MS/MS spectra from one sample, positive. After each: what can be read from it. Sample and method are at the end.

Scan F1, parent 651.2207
MAIN PEAKS | 337.1040 [C18H18NaO5+]
OTHER PEAKS | 81.0308	87.0464	121.0632	134.0376	135.0814	155.0336 [C7H7O4+]	198.0480	222.1953	227.1326	233.1899 [C16H25O+]	236.1396	264.2745	321.3009	338.1072	634.6413	648.4492	649.4108
Assignment: Composition C36H36NaO10+; not identified further. Retention time: 8.8 min.

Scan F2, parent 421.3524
MAIN PEAKS | 85.1007 [C6H13+]	89.0594	133.0851	239.1488 [C10H23O6+]
OTHER PEAKS | 99.1167 [C7H15+]	107.0693 [C4H11O3+]	111.1185	113.1313 [C8H17+]	125.1309	127.1480 [C9H19+]	134.0891	144.0757	151.0951	177.1128	195.1253	240.1489	271.2598	421.3560 [C23H49O6+ (precursor)]
Assignment: C23H49O6+; most likely C23H48O6 as [M+H]+. No structure assigned. Likely class: Organooxygen compounds. Retention time: 6.1 min.
Possible structures for C23H48O6 [M+H]+ (probability): 0.46 2-[2-[2-[2-(2-tridecoxyethoxy)ethoxy]ethoxy]ethoxy]ethanol, CCCCCCCCCCCCCOCCOCCOCCOCCOCCO; 0.04 CC(C)CC(C)CC(C)CC(C)COCCOCCOCCOCCOCCO; 0.03 CC(C)CC(C)CCCC(C)CCOCCOCCOCCOCCOCCO; 0.47 none of these

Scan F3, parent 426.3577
MAIN PEAKS | 85.0276 [C4H5O2+]	426.3583 [C25H48NO4+ (precursor)]
OTHER PEAKS | 84.0786	85.1004 [C6H13+]	89.0592	93.0693 [C7H9+]	105.0325 [C7H5O+]	121.0992	144.1010 [C7H14NO2+]	165.0947	197.0123	239.1607	265.2477	355.2233	367.2820 [C22H39O4+]	407.3370	424.2733	424.7774
Assignment: acylcarnitine; CAR 18:1; C25H47NO4; [M+H]+. The chain is known only by its carbons and double bonds. Retention time: 5.6 min.

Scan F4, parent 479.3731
MAIN PEAKS | 425.3425 [C29H45O2+]	443.3533 [C29H47O3+]	444.3555	461.3602 [C29H49O4+]
OTHER PEAKS | 83.0841	85.1008 [C6H13+]	89.0585	107.0492 [C7H7O+]	131.0850 [C10H11+]	133.0868	189.0905 [C12H13O2+]	217.1707	343.3001 [C24H39O+]	401.3371	407.3325	426.3481	476.3118	476.8073
Assignment: C29H51O5+; most likely C29H50O5 as [M+H]+. No structure assigned. Likely class: Steroids and steroid derivatives. Retention time: 5.8 min.

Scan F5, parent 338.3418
MAIN PEAKS | 321.3148 [C22H41O+]	338.3425 [C22H44NO+ (precursor)]
OTHER PEAKS | 81.0699 [C6H9+]	83.0853 [C6H11+]	85.1001 [C6H13+]	95.0853 [C7H11+]	97.0639 [C6H9O+]	97.1004 [C7H13+]	111.0798 [C7H11O+]	111.1171 [C8H15+]	114.0900	121.1000 [C9H13+]	125.0945	128.1066 [C7H14NO+]	149.1328 [C11H17+]	156.1396	170.1545 [C10H20NO+]	303.3059
Assignment: C22H44NO+; most likely C22H43NO as [M+H]+. No structure assigned. Retention time: 8.2 min.

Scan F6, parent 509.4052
MAIN PEAKS | 85.1010 [C6H13+]	89.0593	133.0863	177.1114
OTHER PEAKS | 83.0843	87.0435 [C4H7O2+]	90.0640	97.1020	99.1166 [C7H15+]	113.1323 [C8H17+]	117.0907 [C6H13O2+]	127.1478 [C9H19+]	134.0896	221.1389	283.1754 [C12H27O7+]	327.1996 [C14H31O8+]	328.2033	509.4036 [C27H57O8+ (precursor)]
Assignment: C27H57O8+; most likely C27H56O8 as [M+H]+. No structure assigned. Retention time: 6.0 min.
Possible structures for C27H56O8 [M+H]+ (probability): 0.13 CCCCCCCCCCCCCOCCOCCOCCOCCOCCOCCOCCO; 0.09 CC(C)CCCCCCCCCCOCCOCCOCCOCCOCCOCCOCCO; 0.78 none of these

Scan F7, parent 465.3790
MAIN PEAKS | 85.1006 [C6H13+]	89.0593	133.0860	177.1118
OTHER PEAKS | 90.0634	99.1168 [C7H15+]	111.1169 [C8H15+]	113.1318 [C8H17+]	127.1463	134.0909	144.0789	183.2103 [C13H27+]	195.1244	221.1378	239.1478 [C10H23O6+]	283.1755 [C12H27O7+]	284.1797	465.3822 [C25H53O7+ (precursor)]
Assignment: C25H53O7+; most likely C25H52O7 as [M+H]+. No structure assigned. Likely class: Organooxygen compounds. Retention time: 6.1 min.
Possible structures for C25H52O7 [M+H]+ (probability): 0.30 CCCCCCCCCCCCCOCCOCCOCCOCCOCCOCCO; 0.05 CC(C)CCCCCCCCCCOCCOCCOCCOCCOCCOCCO; 0.65 none of these

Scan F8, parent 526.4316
MAIN PEAKS | 89.0588	133.0856	177.1116	327.2025	509.4060 [C27H57O8+]
OTHER PEAKS | 85.1008 [C6H13+]	99.1168 [C7H15+]	113.1321 [C8H17+]	127.1476 [C9H19+]	134.0896	221.1350	227.2377	271.2625 [C17H35O2+]	283.1766	315.2914	328.2068	510.4080	526.4334 [C27H60NO8+ (precursor)]
Assignment: C27H60NO8+; most likely C27H56O8 as [M+NH4]+. No structure assigned. Retention time: 6.1 min.
Possible structures for C27H56O8 [M+NH4]+ (probability): 0.23 CCCCCCCCCCCCCOCCOCCOCCOCCOCCOCCOCCO; 0.16 CC(C)CCCCCCCCCCOCCOCCOCCOCCOCCOCCOCCO; 0.61 none of these

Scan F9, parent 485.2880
MAIN PEAKS | 313.2742 [C19H37O3+]
OTHER PEAKS | 81.0704	95.0854	98.9840	105.0321	155.0103 [C3H8O5P+]	163.0750	173.0205 [C3H10O6P+]	229.0509	247.0592	314.2780	393.2424	449.2737
Assignment: [M+H]+ of C22H45O9P. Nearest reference: LPG 16:0; the fit is partial. Branching and the place of the chain on the backbone are not determined. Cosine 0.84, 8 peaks. Retention time: 5.5 min.

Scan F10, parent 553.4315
MAIN PEAKS | 85.1009 [C6H13+]	89.0594 [C4H9O2+]	133.0854 [C6H13O3+]	177.1116 [C8H17O4+]
OTHER PEAKS | 99.1166 [C7H15+]	111.1169 [C8H15+]	113.1325 [C8H17+]	117.0900 [C6H13O2+]	127.1477 [C9H19+]	134.0903	178.1154	183.2103 [C13H27+]	221.1386 [C10H21O5+]	227.2400	271.2631 [C17H35O2+]	327.2016	371.2292	553.4348 [C29H61O9+ (precursor)]
Assignment: Composition C29H61O9+; not identified further. Retention time: 6.1 min.

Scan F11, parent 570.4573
MAIN PEAKS | 89.0592 [C4H9O2+]	133.0861 [C6H13O3+]	177.1118 [C8H17O4+]	371.2283 [C16H35O9+]	553.4321 [C29H61O9+]	570.4567 [C29H64NO9+ (precursor)]
OTHER PEAKS | 85.1010 [C6H13+]	113.1314 [C8H17+]	134.0887	183.2102 [C13H27+]	221.1392	265.1610	271.2651	283.1736 [C12H27O7+]	315.2905	327.2039	372.2349	554.4302
Assignment: C29H64NO9+; most likely C29H60O9 as [M+NH4]+. No structure assigned. Retention time: 6.1 min.
Possible structures for C29H60O9 [M+NH4]+ (probability): 0.33 CCCCCCCCCCCCCOCCOCCOCCOCCOCCOCCOCCOCCO; 0.07 CC(C)CCCCCCCCCCOCCOCCOCCOCCOCCOCCOCCOCCO; 0.60 none of these

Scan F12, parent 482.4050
MAIN PEAKS | 85.1010 [C6H13+]	89.0595	133.0854	177.1130	283.1757 [C12H27O7+]	465.3757 [C25H53O7+]
OTHER PEAKS | 99.1163 [C7H15+]	113.1326 [C8H17+]	134.0891	141.1645 [C10H21+]	183.2103 [C13H27+]	195.1203	221.1365	239.1514	284.1862	315.2918	466.3793	482.4055 [C25H56NO7+ (precursor)]
Assignment: C25H56NO7+; most likely C25H52O7 as [M+NH4]+. No structure assigned. Retention time: 6.3 min.
Possible structures for C25H52O7 [M+NH4]+ (probability): 0.30 CCCCCCCCCCCCCOCCOCCOCCOCCOCCOCCO; 0.12 CC(C)CCCCCCCCCCOCCOCCOCCOCCOCCOCCO; 0.58 none of these

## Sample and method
Source: Homo sapiens
Instrument: maXis
Treatment: antibiotic use within <1 month
Material: stool
Clinical group: vaginal birth
Extract: 90% EtOH
Study: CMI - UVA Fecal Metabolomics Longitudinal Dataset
